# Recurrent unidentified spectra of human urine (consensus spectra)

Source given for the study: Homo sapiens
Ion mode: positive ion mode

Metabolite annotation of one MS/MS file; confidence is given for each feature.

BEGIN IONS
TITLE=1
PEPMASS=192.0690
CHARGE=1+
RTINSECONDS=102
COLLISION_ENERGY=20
61.0109 6 C2H5S+
69.0337 8 C4H5O+
71.0494 30 C4H7O+
78.0374 31 C2H8NS+
115.0392 100 C5H7O3+
148.9884 5
192.0679 11 C7H14NO3S+ (precursor)
END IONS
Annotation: Likely formula C7H13NO3S ([M+H]+, ion C7H14NO3S+).

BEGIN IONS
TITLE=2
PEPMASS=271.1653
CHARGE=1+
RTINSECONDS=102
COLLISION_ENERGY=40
100.0759 100 C5H10NO+
169.1337 11 C9H17N2O+
END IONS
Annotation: Tentative composition C13H23N2O4+.

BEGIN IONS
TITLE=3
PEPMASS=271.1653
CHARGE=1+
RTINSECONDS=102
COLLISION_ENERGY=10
100.0759 2 C5H10NO+
169.1336 44 C9H17N2O+
225.1069 4
227.1754 6 C12H23N2O2+
253.1548 13 C13H21N2O3+
271.1653 100 C13H23N2O4+ (precursor)
END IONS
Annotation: Tentative composition C13H23N2O4+.

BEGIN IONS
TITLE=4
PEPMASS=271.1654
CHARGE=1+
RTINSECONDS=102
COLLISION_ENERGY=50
70.0653 4 C4H8N+
100.0759 100 C5H10NO+
END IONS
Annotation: Tentative composition C13H23N2O4+.

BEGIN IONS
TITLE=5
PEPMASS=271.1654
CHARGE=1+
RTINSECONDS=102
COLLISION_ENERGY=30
70.0653 4 C4H8N+
100.0759 100 C5H10NO+
169.1337 63 C9H17N2O+
END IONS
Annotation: Tentative composition C13H23N2O4+.
